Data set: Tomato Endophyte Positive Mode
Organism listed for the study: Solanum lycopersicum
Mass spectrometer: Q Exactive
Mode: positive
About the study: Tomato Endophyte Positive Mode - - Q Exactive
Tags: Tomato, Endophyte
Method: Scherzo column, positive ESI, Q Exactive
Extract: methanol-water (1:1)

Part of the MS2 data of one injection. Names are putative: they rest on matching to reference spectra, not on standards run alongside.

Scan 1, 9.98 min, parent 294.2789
(294.2790;100) = C19H36NO+ precursor / (81.0702;13) = C6H9+ / (95.0857;13) = C7H11+ / (79.0545;9) = C6H7+ / (264.2689;8) = C18H34N+ / (83.0858;7) = C6H11+ / (93.0701;7) = C7H9+ / (91.0544;5) = C7H7+ / (82.0654;5) = C5H8N+ / (109.1014;5) = C8H13+
Annotation: Ion formula C19H36NO+; adduct and structure open.

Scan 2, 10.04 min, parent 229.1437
(109.1014;100) = C8H13+ / (229.1438;34) = C12H21O4+ precursor / (173.1175;25) = C9H17O3+ / (81.0701;12) = C6H9+ / (155.1069;8) = C9H15O2+ / (119.0857;7) = C9H11+ / (83.0858;7) = C6H11+ / (95.0857;6) = C7H11+ / (91.0544;6) = C7H7+ / (149.0124;5)
Annotation: Ion C12H21O4+, likely [M+H]+ of C12H20O4; structure open.

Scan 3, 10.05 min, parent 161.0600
(143.0494;100) = C10H7O+ / (161.0600;56) = C10H9O2+ precursor / (115.0544;56) = C9H7+ / (117.0700;36) = C9H9+ / (133.0650;13) = C9H9O+ / (91.0543;4) = C7H7+ / (105.0700;4)
Annotation: Ion C10H9O2+, likely [M+H]+ of C10H8O2; structure open.

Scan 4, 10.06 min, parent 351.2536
(81.0702;100) = C6H9+ / (277.2159;81) = C18H29O2+ / (351.2545;76) = C21H35O4+ precursor / (93.0701;75) = C7H9+ / (107.0857;68) = C8H11+ / (79.0546;66) = C6H7+ / (109.1013;62) = C8H13+ / (137.0599;58) = C8H9O2+ / (95.0857;54) = C7H11+ / (91.0544;42) = C7H7+
Annotation: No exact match. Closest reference: FA 18:3;O ([M+H]+ 295.2268), shifted by +56.0262 (+C3H4O). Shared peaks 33, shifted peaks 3. That gives C21H34O4 ([M+H]+). The link is tentative.

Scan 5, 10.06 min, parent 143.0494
(115.0544;100) = C9H7+ / (143.0494;64) = C10H7O+ precursor / (79.0182;24) = C5H3O+ / (88.0234;16) / (128.0622;10) / (118.9676;3)
Annotation: Ion formula C10H7O+; adduct and structure open.

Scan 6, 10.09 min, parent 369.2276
(137.0600;100) = C8H9O2+ / (295.1902;45) = C17H27O4+ / (277.1800;42) = C17H25O3+ / (81.0702;28) = C6H9+ / (249.1856;15) = C16H25O2+ / (95.0857;15) = C7H11+ / (111.0443;15) = C6H7O2+ / (369.2281;14) = C20H33O6+ precursor / (231.1750;13) = C16H23O+ / (93.0700;13) = C7H9+
Annotation: Ion formula C20H33O6+; adduct and structure open.

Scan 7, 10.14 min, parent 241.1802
(95.0857;100) = C7H11+ / (81.0702;86) = C6H9+ / (121.1014;75) = C9H13+ / (187.1485;69) = C14H19+ / (93.0701;56) = C7H9+ / (71.0496;52) = C4H7O+ / (107.0857;50) = C8H11+ / (79.0546;48) = C6H7+ / (145.1014;45) = C11H13+ / (131.0857;44) = C10H11+
Annotation: Ion formula C14H25O3+; adduct and structure open.

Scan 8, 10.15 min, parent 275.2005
(275.2006;100) = C18H27O2+ precursor / (105.0701;36) = C8H9+ / (133.1014;34) = C10H13+ / (119.0858;31) = C9H11+ / (91.0544;26) = C7H7+ / (147.1170;24) = C11H15+ / (137.0963;21) = C9H13O+ / (79.0546;19) = C6H7+ / (121.1014;17) = C9H13+ / (93.0700;16) = C7H9+
Annotation: Ion formula C18H27O2+; adduct and structure open. Likely class: Fatty Acyls.

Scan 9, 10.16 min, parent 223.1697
(95.0857;100) = C7H11+ / (121.1014;93) = C9H13+ / (81.0702;84) = C6H9+ / (93.0701;81) = C7H9+ / (223.1701;77) = C14H23O2+ precursor / (107.0857;61) = C8H11+ / (205.1592;59) = C14H21O+ / (187.1486;58) = C14H19+ / (109.1014;53) = C8H13+ / (79.0546;52) = C6H7+
Annotation: Ion formula C14H23O2+; adduct and structure open.

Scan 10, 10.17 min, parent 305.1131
(245.0924;100) = C13H13N2O3+ / (159.0921;86) = C10H11N2+ / (227.0821;59) / (185.0713;40) = C11H9N2O+ / (202.0866;37) = C12H12NO2+ / (170.0603;34) = C11H8NO+ / (160.0760;29) = C10H10NO+ / (130.0654;28) = C9H8N+ / (184.0760;20) = C12H10NO+ / (132.0810;20) = C9H10N+
Annotation: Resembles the [M+H]+ spectrum of 3-hydroxybutyroyl tryptophan (CC(O)CC(=O)NC(Cc1c[nH]c2ccccc12)C(=O)O, m/z 291.1339); the precursor differs by +O -H2. (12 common, 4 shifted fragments) Ion C15H17N2O5+, neutral C15H16N2O5. Treat the relationship as a lead only.

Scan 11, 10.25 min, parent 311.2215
(293.2112;100) = C18H29O3+ / (139.1120;51) / (71.0859;41) = C5H11+ / (109.1014;39) = C8H13+ / (151.1121;36) = C10H15O+ / (95.0857;31) = C7H11+ / (99.0806;31) = C6H11O+ / (275.2007;28) = C18H27O2+ / (93.0701;22) = C7H9+ / (81.0702;20) = C6H9+
Annotation: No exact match. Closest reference: FA 18:2;O ([M+H]+ 297.2424), shifted by +13.9793 (+O -H2). (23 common, 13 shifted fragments) Likely C18H30O4, observed as [M+H]+. Treat the relationship as a lead only.

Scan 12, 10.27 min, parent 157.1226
(83.0494;100) = C5H7O+ / (115.9643;96) / (93.0701;70) = C7H9+ / (139.1120;64) = C9H15O+ / (133.9749;60) / (97.1014;53) = C7H13+ / (74.9379;51) / (95.0857;48) = C7H11+ / (79.0546;42) = C6H7+ / (97.0650;41) = C6H9O+
Annotation: Ion C9H17O2+, likely [M+H]+ of C9H16O2; structure open.

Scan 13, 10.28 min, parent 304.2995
(304.2998;100) = C21H38N+ precursor / (91.0544;74) = C7H7+ / (212.2377;28) = C14H30N+ / (158.0606;2)
Annotation: Benzododecinium, CCCCCCCCCCCC[N+](C)(C)Cc1ccccc1 or a close isomer (C21H38N, [M]+). Likely class: Benzene and substituted derivatives.
Structure candidates for C21H38N [M]+, most likely first: Benzododecinium, CCCCCCCCCCCC[N+](C)(C)Cc1ccccc1, p=0.94; not listed, p=0.06

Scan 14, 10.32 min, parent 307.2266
(307.2265;100) = C19H31O3+ precursor / (275.2006;53) = C18H27O2+ / (105.0700;33) = C8H9+ / (119.0858;31) = C9H11+ / (91.0544;24) = C7H7+ / (93.0701;23) = C7H9+ / (133.1014;23) = C10H13+ / (81.0701;20) = C6H9+ / (151.1120;19) = C10H15O+ / (147.1171;19) = C11H15+
Annotation: Ion formula C19H31O3+; adduct and structure open.

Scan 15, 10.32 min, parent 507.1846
(507.1845;100) = C23H32NaO11+ precursor / (463.1948;38) = C22H32NaO9+ / (421.1844;17) = C20H30NaO8+ / (259.1309;5) = C14H20NaO3+ / (287.1248;2) = C15H20NaO4+ / (403.1735;1) / (227.0534;1) / (445.1818;1)
Annotation: Ion C23H32NaO11+, likely [M+Na]+ of C23H32O11; structure open.

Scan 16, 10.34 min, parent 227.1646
(71.0496;100) = C4H7O+ / (81.0702;35) = C6H9+ / (93.0701;19) = C7H9+ / (95.0857;17) = C7H11+ / (135.1171;15) = C10H15+ / (159.1172;10) = C12H15+ / (149.1328;9) = C11H17+ / (79.0546;9) = C6H7+ / (107.0857;8) = C8H11+ / (131.0857;6) = C10H11+
Annotation: Ion formula C13H23O3+; adduct and structure open.

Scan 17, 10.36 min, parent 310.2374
(170.1180;100) = C9H16NO2+ / (264.2325;58) = C17H30NO+ / (124.1124;41) = C8H14N+ / (81.0701;30) = C6H9+ / (310.2384;28) = C18H32NO3+ precursor / (95.0857;19) = C7H11+ / (93.0702;18) = C7H9+ / (95.0492;16) = C6H7O+ / (79.0546;15) = C6H7+ / (83.0858;12) = C6H11+
Annotation: Ion formula C18H32NO3+; adduct and structure open.

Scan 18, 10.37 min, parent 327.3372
(310.3103;100) = C20H40NO+ / (327.3374;73) = C20H43N2O+ precursor / (72.0812;66) = C4H10N+ / (95.0858;8) = C7H11+ / (71.0859;7) = C5H11+ / (109.1014;5) = C8H13+ / (85.1014;5) = C6H13+ / (81.0702;5) = C6H9+ / (256.2640;4) = C16H34NO+ / (239.2377;4) = C16H31O+
Annotation: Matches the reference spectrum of palmitoylputrescine. Formula C20H42N2O, ion [M+H]+, structure CCCCCCCCCCCCCCCC(=O)NCCCCN. Chain isomers are possible. Class: Lipids and lipid-like molecules / Fatty Acyls.

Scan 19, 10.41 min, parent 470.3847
(470.3847;100) = C27H52NO5+ precursor / (216.1601;69) = C11H22NO3+ / (298.2751;27) = C18H36NO2+ / (280.2633;21) = C18H34NO+ / (198.1492;18) = C11H20NO2+ / (81.0702;14) = C6H9+ / (95.0858;14) = C7H11+ / (109.1012;9) = C8H13+ / (93.0701;8) = C7H9+ / (452.3727;8) = C27H50NO4+
Annotation: Ion formula probably C27H52NO5+.

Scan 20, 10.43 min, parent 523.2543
(275.2007;100) = C18H27O2+ / (173.1328;41) = C13H17+ / (119.0858;30) = C9H11+ / (137.0963;30) = C9H13O+ / (201.1279;29) = C14H17O+ / (257.1902;25) = C18H25O+ / (85.0651;23) = C5H9O+ / (149.0965;22) = C10H13O+ / (133.1014;22) = C10H13+ / (121.1014;21) = C9H13+
Annotation: Ion formula C27H39O10+; adduct and structure open.

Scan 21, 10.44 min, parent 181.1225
(181.1226;100) = C11H17O2+ precursor / (135.1170;38) = C10H15+ / (163.1121;27) = C11H15O+ / (107.0857;26) = C8H11+ / (121.1014;14) = C9H13+ / (95.0857;13) = C7H11+ / (111.0442;12) = C6H7O2+ / (93.0701;12) = C7H9+ / (145.1014;12) = C11H13+ / (125.0599;7) = C7H9O2+
Annotation: [M+H]+ of Dihydroactinidiolide (C11H16O2); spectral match. CC1(C)CCCC2(C)OC(=O)C=C12. Belongs to Organoheterocyclic compounds > Benzofurans.

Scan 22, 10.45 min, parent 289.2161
(289.2161;100) = C19H29O2+ precursor / (105.0701;70) = C8H9+ / (133.1014;55) = C10H13+ / (147.1171;49) = C11H15+ / (145.1015;41) = C11H13+ / (119.0858;40) = C9H11+ / (257.1903;38) = C18H25O+ / (91.0544;36) = C7H7+ / (131.0858;18) = C10H11+ / (81.0702;18) = C6H9+
Annotation: Ion formula C19H29O2+; adduct and structure open.

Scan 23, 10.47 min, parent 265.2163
(265.2164;100) = C17H29O2+ precursor / (85.1015;86) = C6H13+ / (113.0963;82) = C7H13O+ / (93.0701;56) = C7H9+ / (81.0702;50) = C6H9+ / (95.0857;46) = C7H11+ / (79.0546;45) = C6H7+ / (107.0857;39) = C8H11+ / (115.0756;31) = C6H11O2+ / (149.1327;28) = C11H17+
Annotation: Ion formula C17H29O2+; adduct and structure open.

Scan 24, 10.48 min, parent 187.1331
(109.1015;100) = C8H13+ / (173.1177;17) = C9H17O3+ / (81.0702;11) = C6H9+ / (95.0857;9) = C7H11+ / (83.0859;9) = C6H11+ / (155.1071;7) = C9H15O2+ / (119.0858;6) = C9H11+ / (91.0544;6) = C7H7+ / (145.1015;5) / (137.0964;4)
Annotation: Ion C10H19O3+, likely [M+H]+ of C10H18O3; structure open. Likely class: Fatty Acyls.
Structure candidates for C10H18O3 [M+H]+, most likely first: Methyl 9-oxononanoate, COC(=O)CCCCCCCC=O, p=0.29; not listed, p=0.71

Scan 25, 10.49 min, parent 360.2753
(173.1176;100) = C9H17O3+ / (109.1014;79) = C8H13+ / (187.1332;52) = C10H19O3+ / (107.0856;43) = C8H11+ / (85.0286;33) = C4H5O2+ / (125.0962;31) = C8H13O+ / (275.2007;29) = C18H27O2+ / (155.1072;28) = C9H15O2+ / (97.1015;25) = C7H13+ / (81.0702;25) = C6H9+
Annotation: Ion C19H38NO5+, likely [M+NH4]+ of C19H34O5; structure open. Likely class: Fatty Acyls.

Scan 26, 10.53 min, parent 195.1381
(81.0701;100) = C6H9+ / (93.0700;63) = C7H9+ / (135.1170;48) = C10H15+ / (95.0856;42) = C7H11+ / (79.0545;36) = C6H7+ / (107.0856;33) = C8H11+ / (149.1327;28) = C11H17+ / (91.0544;27) = C7H7+ / (195.1386;27) = C12H19O2+ precursor / (133.1014;27) = C10H13+
Annotation: Ion formula C12H19O2+; adduct and structure open.

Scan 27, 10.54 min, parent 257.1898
(145.1014;100) = C11H13+ / (257.1910;63) = C18H25O+ precursor / (131.0857;33) = C10H11+ / (171.1171;31) = C13H15+ / (95.0856;29) = C7H11+ / (81.0702;27) = C6H9+ / (239.1798;26) = C18H23+ / (143.0859;22) = C11H11+ / (159.1173;21) = C12H15+ / (183.1172;21) = C14H15+
Annotation: Ion formula C18H25O+; adduct and structure open.

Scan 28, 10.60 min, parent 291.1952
(291.1953;100) = C18H27O3+ precursor / (273.1850;78) = C18H25O2+ / (119.0857;50) = C9H11+ / (81.0701;44) = C6H9+ / (135.0806;41) = C9H11O+ / (91.0544;38) = C7H7+ / (79.0545;36) = C6H7+ / (147.0806;34) = C10H11O+ / (93.0700;31) = C7H9+ / (131.0857;27) = C10H11+
Annotation: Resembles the [M+H-H2O]+ spectrum of FA 18:4+1O (CCC=CCC1C(=O)C=CC1CCCCCCCC(=O)O, m/z 275.2006); the precursor differs by +O. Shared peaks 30, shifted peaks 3. Ion formula C18H27O3+. Probably an extra oxygen (hydroxylated or oxidized form); the site is not known. The scaffold is a hypothesis.

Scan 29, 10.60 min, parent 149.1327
(149.1327;100) = C11H17+ precursor / (81.0701;65) = C6H9+ / (93.0700;57) = C7H9+ / (107.0856;52) = C8H11+ / (79.0545;26) = C6H7+ / (121.1013;21) = C9H13+ / (95.0856;10) = C7H11+ / (91.0543;7) = C7H7+ / (83.0857;5) = C6H11+ / (95.0493;3)
Annotation: Ion formula C11H17+; adduct and structure open.

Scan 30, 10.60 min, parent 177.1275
(177.1276;100) = C12H17O+ precursor / (159.1171;45) = C12H15+ / (93.0700;35) = C7H9+ / (133.1013;30) = C10H13+ / (81.0701;25) = C6H9+ / (131.0856;21) = C10H11+ / (91.0543;20) = C7H7+ / (79.0545;18) = C6H7+ / (117.0700;17) = C9H9+ / (149.1327;15) = C11H17+
Annotation: Ion formula C12H17O+; adduct and structure open.

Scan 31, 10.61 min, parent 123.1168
(81.0701;100) = C6H9+ / (79.0181;60) / (88.0233;37) / (123.1169;30) = C9H15+ precursor / (100.0244;14) / (95.0856;14) = C7H11+ / (79.0545;10) = C6H7+ / (70.0129;7) / (118.0351;6) / (95.0493;4)
Annotation: Ion formula C9H15+; adduct and structure open.

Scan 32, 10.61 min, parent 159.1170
(159.1171;100) = C12H15+ precursor / (131.0857;58) = C10H11+ / (117.0700;41) = C9H9+ / (91.0543;15) = C7H7+ / (105.0700;12) = C8H9+ / (117.9597;8) / (81.0701;5) = C6H9+ / (79.0545;5) = C6H7+ / (135.9703;5) / (76.9333;4)
Annotation: Ion formula C12H15+; adduct and structure open. May be an in-source fragment.

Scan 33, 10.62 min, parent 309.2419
(309.2423;100) = C19H33O3+ precursor / (81.0701;31) = C6H9+ / (93.0700;31) = C7H9+ / (79.0545;21) = C6H7+ / (277.2163;21) = C18H29O2+ / (95.0856;20) = C7H11+ / (97.0649;20) = C6H9O+ / (107.0856;18) = C8H11+ / (167.1433;16) = C11H19O+ / (91.0543;13) = C7H7+
Annotation: Ion formula C19H33O3+; adduct and structure open. Likely class: Fatty Acyls.

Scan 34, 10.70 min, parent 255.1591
(195.1382;100) = C12H19O2+ / (109.1013;23) = C8H13+ / (139.0755;15) = C8H11O2+ / (149.1327;14) = C11H17+ / (151.1484;13) = C11H19+ / (167.1434;11) = C11H19O+ / (255.1580;10) = C14H23O4+ precursor / (137.0963;8) = C9H13O+ / (111.0806;7) = C7H11O+ / (95.0869;7)
Annotation: Ion formula C14H23O4+; adduct and structure open.

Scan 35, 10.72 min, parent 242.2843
(242.2846;100) = C16H36N+ precursor / (71.0859;22) = C5H11+ / (85.1014;16) = C6H13+
Annotation: Ion formula C16H36N+; adduct and structure open. Likely class: Organonitrogen compounds.

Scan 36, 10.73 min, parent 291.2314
(291.2319;100) = C19H31O2+ precursor / (93.0700;81) = C7H9+ / (135.0806;59) = C9H11O+ / (107.0856;59) = C8H11+ / (79.0545;56) = C6H7+ / (81.0701;56) = C6H9+ / (121.1013;50) = C9H13+ / (95.0856;43) = C7H11+ / (135.1169;42) = C10H15+ / (91.0543;38) = C7H7+
Annotation: Ion formula C19H31O2+; adduct and structure open.

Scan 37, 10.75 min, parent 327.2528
(277.2162;100) = C18H29O2+ / (81.0701;57) = C6H9+ / (109.1013;56) = C8H13+ / (95.0857;52) = C7H11+ / (93.0700;50) = C7H9+ / (295.2267;42) = C18H31O3+ / (107.0857;38) = C8H11+ / (79.0545;35) = C6H7+ / (97.1013;34) = C7H13+ / (121.1014;33) = C9H13+
Annotation: Ion C19H35O4+, likely [M+H]+ of C19H34O4; structure open.

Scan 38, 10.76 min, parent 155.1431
(71.0495;100) = C4H7O+ / (72.9375;31) / (113.9639;28) / (81.0701;28) = C6H9+ / (131.9744;17) / (90.9478;12) / (109.1014;7) = C8H13+ / (79.0545;3) / (108.9584;3) / (95.0856;3)
Annotation: Ion C10H19O+, likely [M+H]+ of C10H18O; structure open.
Structure candidates for C10H18O [M+H]+, most likely first: dec-3-en-2-one, CCCCCCC=CC(C)=O, p=0.36; dec-2-enal, CCCCCCCC=CC=O, p=0.08; Linalool, C=CC(C)(O)CCC=C(C)C, p=0.08; not listed, p=0.48
